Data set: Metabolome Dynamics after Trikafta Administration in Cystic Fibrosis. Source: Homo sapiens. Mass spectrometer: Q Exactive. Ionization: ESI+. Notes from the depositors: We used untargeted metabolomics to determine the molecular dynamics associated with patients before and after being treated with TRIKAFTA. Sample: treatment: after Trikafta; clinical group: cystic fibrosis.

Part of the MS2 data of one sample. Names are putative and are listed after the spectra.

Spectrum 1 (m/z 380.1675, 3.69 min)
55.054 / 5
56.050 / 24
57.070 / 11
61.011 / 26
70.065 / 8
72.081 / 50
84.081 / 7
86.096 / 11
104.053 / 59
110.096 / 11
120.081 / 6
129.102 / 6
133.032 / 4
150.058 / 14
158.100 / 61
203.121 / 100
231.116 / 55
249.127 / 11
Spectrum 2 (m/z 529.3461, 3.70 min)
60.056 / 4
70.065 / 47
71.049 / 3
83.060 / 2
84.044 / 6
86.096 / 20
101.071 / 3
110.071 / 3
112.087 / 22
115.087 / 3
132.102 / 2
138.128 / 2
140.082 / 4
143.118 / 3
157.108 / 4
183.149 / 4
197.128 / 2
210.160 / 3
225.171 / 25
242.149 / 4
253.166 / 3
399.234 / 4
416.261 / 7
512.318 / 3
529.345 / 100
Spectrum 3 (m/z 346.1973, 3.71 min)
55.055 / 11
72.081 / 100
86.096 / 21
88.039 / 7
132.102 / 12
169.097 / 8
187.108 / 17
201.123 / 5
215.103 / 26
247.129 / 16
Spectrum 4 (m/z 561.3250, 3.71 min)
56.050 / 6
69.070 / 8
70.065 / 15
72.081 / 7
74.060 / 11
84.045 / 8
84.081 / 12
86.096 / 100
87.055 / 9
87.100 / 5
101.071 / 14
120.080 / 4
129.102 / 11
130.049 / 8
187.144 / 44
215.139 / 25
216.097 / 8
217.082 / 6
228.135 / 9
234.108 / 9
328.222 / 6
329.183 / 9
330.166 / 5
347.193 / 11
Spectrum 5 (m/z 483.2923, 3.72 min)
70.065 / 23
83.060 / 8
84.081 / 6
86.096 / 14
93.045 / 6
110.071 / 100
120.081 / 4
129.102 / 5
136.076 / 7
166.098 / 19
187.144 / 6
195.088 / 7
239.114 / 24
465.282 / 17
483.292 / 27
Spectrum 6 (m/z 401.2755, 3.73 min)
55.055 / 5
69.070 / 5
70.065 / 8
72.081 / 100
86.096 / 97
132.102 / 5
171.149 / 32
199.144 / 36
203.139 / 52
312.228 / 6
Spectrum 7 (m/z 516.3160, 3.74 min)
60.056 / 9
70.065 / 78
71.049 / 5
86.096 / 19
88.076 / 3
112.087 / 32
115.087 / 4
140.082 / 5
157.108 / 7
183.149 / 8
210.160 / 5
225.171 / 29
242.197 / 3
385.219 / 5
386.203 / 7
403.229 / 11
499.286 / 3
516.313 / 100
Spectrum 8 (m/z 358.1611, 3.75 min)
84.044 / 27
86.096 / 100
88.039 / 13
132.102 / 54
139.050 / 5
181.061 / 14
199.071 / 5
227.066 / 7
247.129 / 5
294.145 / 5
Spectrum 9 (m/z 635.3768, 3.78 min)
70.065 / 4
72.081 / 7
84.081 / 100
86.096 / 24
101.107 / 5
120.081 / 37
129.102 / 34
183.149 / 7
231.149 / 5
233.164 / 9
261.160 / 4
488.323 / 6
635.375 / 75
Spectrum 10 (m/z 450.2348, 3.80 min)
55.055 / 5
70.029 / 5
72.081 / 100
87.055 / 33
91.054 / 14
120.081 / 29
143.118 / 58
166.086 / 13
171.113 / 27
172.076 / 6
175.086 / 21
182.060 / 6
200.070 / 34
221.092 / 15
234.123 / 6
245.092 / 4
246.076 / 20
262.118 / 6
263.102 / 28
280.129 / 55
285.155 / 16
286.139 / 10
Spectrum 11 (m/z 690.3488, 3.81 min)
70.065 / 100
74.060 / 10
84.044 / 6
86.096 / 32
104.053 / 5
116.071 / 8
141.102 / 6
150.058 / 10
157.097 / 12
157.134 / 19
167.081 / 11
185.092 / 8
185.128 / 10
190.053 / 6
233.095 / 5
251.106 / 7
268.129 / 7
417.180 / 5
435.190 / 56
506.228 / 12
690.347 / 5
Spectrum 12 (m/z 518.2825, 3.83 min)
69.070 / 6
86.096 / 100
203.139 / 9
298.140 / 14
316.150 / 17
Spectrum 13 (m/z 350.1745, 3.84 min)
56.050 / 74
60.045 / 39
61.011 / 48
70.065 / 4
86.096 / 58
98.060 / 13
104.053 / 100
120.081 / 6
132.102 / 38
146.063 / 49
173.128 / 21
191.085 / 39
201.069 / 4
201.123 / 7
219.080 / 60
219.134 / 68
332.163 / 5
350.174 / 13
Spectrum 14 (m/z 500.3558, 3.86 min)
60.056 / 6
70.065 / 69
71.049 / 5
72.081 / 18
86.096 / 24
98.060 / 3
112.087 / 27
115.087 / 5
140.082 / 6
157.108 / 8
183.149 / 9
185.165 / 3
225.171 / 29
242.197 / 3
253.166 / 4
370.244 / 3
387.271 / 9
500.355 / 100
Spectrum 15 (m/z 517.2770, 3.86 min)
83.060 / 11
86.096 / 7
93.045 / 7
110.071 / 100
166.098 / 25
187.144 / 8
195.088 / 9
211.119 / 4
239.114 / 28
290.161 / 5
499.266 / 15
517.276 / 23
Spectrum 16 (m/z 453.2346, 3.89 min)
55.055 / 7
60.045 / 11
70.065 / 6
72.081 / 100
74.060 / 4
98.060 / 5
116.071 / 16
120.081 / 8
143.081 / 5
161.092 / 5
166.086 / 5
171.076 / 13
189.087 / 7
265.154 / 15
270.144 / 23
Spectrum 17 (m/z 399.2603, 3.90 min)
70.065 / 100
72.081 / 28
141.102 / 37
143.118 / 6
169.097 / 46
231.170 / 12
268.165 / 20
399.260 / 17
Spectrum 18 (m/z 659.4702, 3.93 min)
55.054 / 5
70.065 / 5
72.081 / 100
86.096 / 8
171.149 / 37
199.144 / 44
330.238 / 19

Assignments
1 (380.1675): Ion C15H30N3O4S2+, likely [M+H]+ of C15H29N3O4S2; structure open. Estimated probability 0.99.
Structure candidates for C15H29N3O4S2 [M+H]+, most likely first: 44% Met-Val-Met, CSCCC(N)C(=O)NC(C(=O)NC(CCSC)C(=O)O)C(C)C; 56% something else
Peaks: m/z 55.054 C4H7+; m/z 56.050 C3H6N+; m/z 57.070 C4H9+; m/z 61.011 C2H5S+; m/z 70.065 C4H8N+; m/z 72.081 C4H10N+; m/z 84.081 C5H10N+; m/z 86.096 C5H12N+; m/z 104.053 C4H10NS+; m/z 110.096 C7H12N+; m/z 120.081 C8H10N+; m/z 129.102 C6H13N2O+; m/z 133.032 C5H9O2S+; m/z 150.058 C5H12NO2S+; m/z 158.100 C8H16NS+; m/z 203.121 C9H19N2OS+ (loss of C6H11NO3S); m/z 231.116 C10H19N2O2S+ (loss of C5H11NO2S); m/z 249.127 C10H21N2O3S+ (loss of C5H9NOS)
2 (529.3461): Ion C23H45N8O6+, likely [M+H]+ of C23H44N8O6; structure open. Likely class: Polypeptides. Estimated probability 0.78.
Peaks: m/z 70.065 C4H8N+; m/z 71.049 C4H7O+; m/z 83.060 C4H7N2+; m/z 84.044 C4H6NO+; m/z 86.096 C5H12N+; m/z 101.071 C4H9N2O+; m/z 110.071 C5H8N3+; m/z 112.087 C5H10N3+; m/z 115.087 C5H11N2O+; m/z 132.102 C6H14NO2+; m/z 138.128 C9H16N+; m/z 140.082 C6H10N3O+; m/z 143.118 C7H15N2O+; m/z 157.108 C6H13N4O+; m/z 183.149 C10H19N2O+; m/z 197.128 C10H17N2O2+; m/z 210.160 C11H20N3O+; m/z 225.171 C11H21N4O+; m/z 242.149 C11H20N3O3+; m/z 399.234 C17H31N6O5+ (loss of C6H14N2O); m/z 416.261 C17H34N7O5+ (loss of C6H11NO); m/z 512.318 C23H42N7O6+ (loss of NH3); m/z 529.345 precursor
3 (346.1973): Ion C15H28N3O6+, likely [M+H]+ of C15H27N3O6; structure open. Likely class: Polypeptides. Estimated probability 0.99.
Structure candidates for C15H27N3O6 [M+H]+, most likely first: 9% Val-Asp-Ile, CCC(C)C(NC(=O)C(CC(=O)O)NC(=O)C(N)C(C)C)C(=O)O; 7% Val-Asp-Leu, CC(C)CC(NC(=O)C(CC(=O)O)NC(=O)C(N)C(C)C)C(=O)O; 84% something else
Peaks: m/z 55.055 C4H7+; m/z 72.081 C4H10N+; m/z 86.096 C5H12N+; m/z 88.039 C3H6NO2+; m/z 132.102 C6H14NO2+; m/z 169.097 C8H13N2O2+ (loss of C7H15NO4); m/z 187.108 C8H15N2O3+ (loss of C7H13NO3); m/z 201.123 C9H17N2O3+ (loss of C6H11NO3); m/z 215.103 C9H15N2O4+ (loss of C6H13NO2); m/z 247.129 C10H19N2O5+ (loss of C5H9NO)
4 (561.3250): Ion C24H45N6O9+, likely [M+H]+ of C24H44N6O9; structure open. Likely class: Carboxylic acids and derivatives. Estimated probability 0.96.
Peaks: m/z 56.050 C3H6N+; m/z 69.070 C5H9+; m/z 70.065 C4H8N+; m/z 72.081 C4H10N+; m/z 74.060 C3H8NO+; m/z 84.045 C4H6NO+; m/z 84.081 C5H10N+; m/z 86.096 C5H12N+; m/z 87.055 C3H7N2O+; m/z 101.071 C4H9N2O+; m/z 120.080 C8H10N+; m/z 129.102 C6H13N2O+; m/z 130.049 C5H8NO3+; m/z 187.144 C9H19N2O2+; m/z 215.139 C10H19N2O3+; m/z 216.097 C8H14N3O4+; m/z 217.082 C8H13N2O5+; m/z 228.135 C10H18N3O3+; m/z 234.108 C8H16N3O5+; m/z 328.222 C16H30N3O4+; m/z 330.166 C14H24N3O6+; m/z 347.193 C14H27N4O6+
5 (483.2923): Ion C22H39N6O6+, likely [M+H]+ of C22H38N6O6; structure open. Likely class: Polypeptides.
Peaks: m/z 70.065 C4H8N+; m/z 83.060 C4H7N2+; m/z 84.081 C5H10N+; m/z 86.096 C5H12N+; m/z 93.045 C5H5N2+; m/z 110.071 C5H8N3+; m/z 120.081 C8H10N+; m/z 129.102 C6H13N2O+; m/z 136.076 C8H10NO+; m/z 166.098 C8H12N3O+; m/z 187.144 C9H19N2O2+; m/z 195.088 C8H11N4O2+; m/z 239.114 C10H15N4O3+; m/z 465.282 C22H37N6O5+ (loss of H2O); m/z 483.292 precursor
6 (401.2755): Ion C19H37N4O5+, likely [M+H]+ of C19H36N4O5; structure open. Estimated probability 1.00.
Structure candidates for C19H36N4O5 [M+H]+, most likely first: 13% CCC(C)C(NC(=O)C(NC(=O)C(N)C(C)C)C(C)C)C(=O)NC(C)C(=O)O; 6% CCC(C)C(NC(=O)C(C)NC(=O)C(NC(=O)C(N)C(C)C)C(C)C)C(=O)O (in silico); 5% CC(C)CC(NC(=O)C(C)NC(=O)C(NC(=O)C(N)C(C)C)C(C)C)C(=O)O (in silico); 76% something else
Peaks: m/z 55.055 C4H7+; m/z 69.070 C5H9+; m/z 70.065 C4H8N+; m/z 72.081 C4H10N+; m/z 86.096 C5H12N+; m/z 132.102 C6H14NO2+; m/z 171.149 C9H19N2O+; m/z 199.144 C10H19N2O2+; m/z 203.139 C9H19N2O3+ (loss of C10H18N2O2); m/z 312.228 C16H30N3O3+ (loss of C3H7NO2)
7 (516.3160): Ion C22H42N7O7+, likely [M+H]+ of C22H41N7O7; structure open. Estimated probability 0.95.
Peaks: m/z 70.065 C4H8N+; m/z 71.049 C4H7O+; m/z 86.096 C5H12N+; m/z 88.076 C4H10NO+; m/z 112.087 C5H10N3+; m/z 115.087 C5H11N2O+; m/z 140.082 C6H10N3O+; m/z 157.108 C6H13N4O+; m/z 183.149 C10H19N2O+; m/z 210.160 C11H20N3O+; m/z 225.171 C11H21N4O+; m/z 242.197 C11H24N5O+; m/z 385.219 C16H29N6O5+ (loss of C6H13NO2); m/z 386.203 C16H28N5O6+ (loss of C6H14N2O); m/z 403.229 C16H31N6O6+ (loss of C6H11NO); m/z 499.286 C22H39N6O7+ (loss of NH3); m/z 516.313 precursor
8 (358.1611): Ion C15H24N3O7+, likely [M+H]+ of C15H23N3O7; structure open.
Structure candidates for C15H23N3O7 [M+H]+, most likely first: 14% CCC(C)C(NC(=O)C(CC(=O)O)NC(=O)C1CCC(=O)N1)C(=O)O (in silico); 86% something else
Peaks: m/z 84.044 C4H6NO+; m/z 86.096 C5H12N+; m/z 88.039 C3H6NO2+; m/z 132.102 C6H14NO2+; m/z 139.050 C6H7N2O2+; m/z 181.061 C8H9N2O3+ (loss of C7H15NO4); m/z 199.071 C8H11N2O4+ (loss of C7H13NO3); m/z 227.066 C9H11N2O5+ (loss of C6H13NO2); m/z 247.129 C10H19N2O5+ (loss of C5H5NO2); m/z 294.145 C14H20N3O4+ (loss of CH2O2 + H2O)
9 (635.3768): Ion C31H51N6O8+, likely [M+H]+ of C31H50N6O8; structure open. Estimated probability 1.00.
Structure candidates for C31H50N6O8 [M+H]+, most likely first: 9% CCC(C)C(NC(=O)C(Cc1ccccc1)NC(=O)C(NC(=O)C(N)CCCCN)C(C)C)C(=O)NC(CCC(=O)O)C(=O)O (in silico); 8% CC(C)CC(NC(=O)C(Cc1ccccc1)NC(=O)C(NC(=O)C(N)CCCCN)C(C)C)C(=O)NC(CCC(=O)O)C(=O)O (in silico); 83% something else
Peaks: m/z 70.065 C4H8N+; m/z 72.081 C4H10N+; m/z 84.081 C5H10N+; m/z 86.096 C5H12N+; m/z 101.107 C5H13N2+; m/z 120.081 C8H10N+; m/z 129.102 C6H13N2O+; m/z 183.149 C10H19N2O+; m/z 231.149 C14H19N2O+; m/z 233.164 C14H21N2O+; m/z 261.160 C15H21N2O2+; m/z 635.375 precursor
10 (450.2348): Ion C21H32N5O6+, likely [M+H]+ of C21H31N5O6; structure open. Likely class: Polypeptides. Estimated probability 0.99.
Structure candidates for C21H31N5O6 [M+H]+, most likely first: 19% CC(N)C(=O)NC(C(=O)NC(CC(N)=O)C(=O)NC(Cc1ccccc1)C(=O)O)C(C)C (in silico); 81% something else
Peaks: m/z 55.055 C4H7+; m/z 70.029 C3H4NO+; m/z 72.081 C4H10N+; m/z 87.055 C3H7N2O+; m/z 91.054 C7H7+; m/z 120.081 C8H10N+; m/z 143.118 C7H15N2O+; m/z 166.086 C9H12NO2+; m/z 171.113 C8H15N2O2+; m/z 172.076 C11H10NO+; m/z 175.086 C10H11N2O+; m/z 182.060 C12H8NO+; m/z 200.070 C12H10NO2+; m/z 221.092 C11H13N2O3+; m/z 234.123 C12H16N3O2+; m/z 245.092 C13H13N2O3+; m/z 246.076 C13H12NO4+; m/z 262.118 C13H16N3O3+ (loss of C8H16N2O3); m/z 263.102 C13H15N2O4+ (loss of C8H17N3O2); m/z 280.129 C13H18N3O4+ (loss of C8H14N2O2); m/z 285.155 C12H21N4O4+ (loss of C9H11NO2); m/z 286.139 C12H20N3O5+ (loss of C9H12N2O)
11 (690.3488): Ion C29H52N7O10S+, likely [M+H]+ of C29H51N7O10S; structure open.
Peaks: m/z 70.065 C4H8N+; m/z 74.060 C3H8NO+; m/z 84.044 C4H6NO+; m/z 86.096 C5H12N+; m/z 104.053 C4H10NS+; m/z 116.071 C5H10NO2+; m/z 141.102 C7H13N2O+; m/z 150.058 C5H12NO2S+; m/z 157.097 C7H13N2O2+; m/z 157.134 C8H17N2O+; m/z 167.081 C8H11N2O2+; m/z 185.092 C8H13N2O3+; m/z 185.128 C9H17N2O2+; m/z 190.053 C7H12NO3S+; m/z 233.095 C9H17N2O3S+; m/z 268.129 C12H18N3O4+; m/z 435.190 C17H31N4O7S+; m/z 506.228 C20H36N5O8S+ (loss of C9H16N2O2); m/z 690.347 precursor
12 (518.2825): Ion C22H40N5O9+, likely [M+H]+ of C22H39N5O9; structure open. Likely class: Carboxylic acids and derivatives. Estimated probability 0.98.
Peaks: m/z 69.070 C5H9+; m/z 86.096 C5H12N+; m/z 203.139 C9H19N2O3+; m/z 298.140 C13H20N3O5+; m/z 316.150 C13H22N3O6+
13 (350.1745): Ion C14H28N3O5S+, likely [M+H]+ of C14H27N3O5S; structure open. Likely class: Carboxylic acids and derivatives.
Structure candidates for C14H27N3O5S [M+H]+, most likely first: 10% Met-Ser-Leu, CSCCC(N)C(=O)NC(CO)C(=O)NC(CC(C)C)C(=O)O; 90% something else
Peaks: m/z 56.050 C3H6N+; m/z 60.045 C2H6NO+; m/z 61.011 C2H5S+; m/z 70.065 C4H8N+; m/z 86.096 C5H12N+; m/z 98.060 C5H8NO+; m/z 104.053 C4H10NS+; m/z 120.081 C8H10N+; m/z 132.102 C6H14NO2+; m/z 146.063 C6H12NOS+; m/z 173.128 C8H17N2O2+ (loss of C6H11NO3S); m/z 191.085 C7H15N2O2S+ (loss of C7H13NO3); m/z 201.069 C8H13N2O2S+ (loss of C6H15NO3); m/z 201.123 C9H17N2O3+ (loss of C5H11NO2S); m/z 219.080 C8H15N2O3S+ (loss of C6H13NO2); m/z 219.134 C9H19N2O4+ (loss of C5H9NOS); m/z 332.163 C14H26N3O4S+ (loss of H2O); m/z 350.174 precursor
14 (500.3558): Ion C23H46N7O5+, likely [M+H]+ of C23H45N7O5; structure open. Estimated probability 0.93.
Peaks: m/z 70.065 C4H8N+; m/z 71.049 C4H7O+; m/z 72.081 C4H10N+; m/z 86.096 C5H12N+; m/z 98.060 C5H8NO+; m/z 112.087 C5H10N3+; m/z 115.087 C5H11N2O+; m/z 140.082 C6H10N3O+; m/z 157.108 C6H13N4O+; m/z 183.149 C10H19N2O+; m/z 185.165 C10H21N2O+; m/z 225.171 C11H21N4O+; m/z 242.197 C11H24N5O+; m/z 253.166 C12H21N4O2+; m/z 370.244 C17H32N5O4+ (loss of C6H14N2O); m/z 387.271 C17H35N6O4+ (loss of C6H11NO); m/z 500.355 precursor
15 (517.2770): Ion C25H37N6O6+, likely [M+H]+ of C25H36N6O6; structure open. Likely class: Polypeptides. Estimated probability 0.98.
Peaks: m/z 83.060 C4H7N2+; m/z 86.096 C5H12N+; m/z 93.045 C5H5N2+; m/z 110.071 C5H8N3+; m/z 166.098 C8H12N3O+; m/z 187.144 C9H19N2O2+; m/z 195.088 C8H11N4O2+; m/z 211.119 C9H15N4O2+; m/z 239.114 C10H15N4O3+; m/z 290.161 C14H20N5O2+; m/z 499.266 C25H35N6O5+ (loss of H2O); m/z 517.276 precursor
16 (453.2346): Ion C21H33N4O7+, likely [M+H]+ of C21H32N4O7; structure open. Estimated probability 0.99.
Structure candidates for C21H32N4O7 [M+H]+, most likely first: 20% CC(C)C(NC(=O)C(NC(=O)C(N)CO)C(C)O)C(=O)NC(Cc1ccccc1)C(=O)O (in silico); 80% something else
Peaks: m/z 55.055 C4H7+; m/z 60.045 C2H6NO+; m/z 70.065 C4H8N+; m/z 72.081 C4H10N+; m/z 74.060 C3H8NO+; m/z 98.060 C5H8NO+; m/z 116.071 C5H10NO2+; m/z 120.081 C8H10N+; m/z 143.081 C6H11N2O2+; m/z 161.092 C6H13N2O3+; m/z 166.086 C9H12NO2+; m/z 171.076 C7H11N2O3+; m/z 189.087 C7H13N2O4+; m/z 265.154 C14H21N2O3+ (loss of C7H12N2O4); m/z 270.144 C12H20N3O4+ (loss of C9H13NO3)
17 (399.2603): Ion C19H35N4O5+, likely [M+H]+ of C19H34N4O5; structure open. Likely class: Polypeptides. Estimated probability 0.98.
Structure candidates for C19H34N4O5 [M+H]+, most likely first: 10% CC(C)CC(NC(=O)C(NC(=O)C1CCCN1C(=O)C(C)N)C(C)C)C(=O)O (in silico); 5% CCC(C)C(NC(=O)C(NC(=O)C1CCCN1C(=O)C(C)N)C(C)C)C(=O)O (in silico); 85% something else
Peaks: m/z 70.065 C4H8N+; m/z 72.081 C4H10N+; m/z 141.102 C7H13N2O+; m/z 143.118 C7H15N2O+; m/z 169.097 C8H13N2O2+; m/z 231.170 C11H23N2O3+ (loss of C8H12N2O2); m/z 268.165 C13H22N3O3+ (loss of C6H13NO2); m/z 399.260 precursor
18 (659.4702): The ion is C32H63N6O8+. Estimated probability 1.00.
Structure candidates for C16H31N3O4 [2M+H]+, most likely first: 6% Val-Val-Ile, CCC(C)C(NC(=O)C(NC(=O)C(N)C(C)C)C(C)C)C(=O)O; 6% Val-Val-Leu, CC(C)CC(NC(=O)C(NC(=O)C(N)C(C)C)C(C)C)C(=O)O; 88% something else
Peaks: m/z 55.054 C4H7+; m/z 70.065 C4H8N+; m/z 72.081 C4H10N+; m/z 86.096 C5H12N+; m/z 171.149 C9H19N2O+; m/z 199.144 C10H19N2O2+; m/z 330.238 C16H32N3O4+
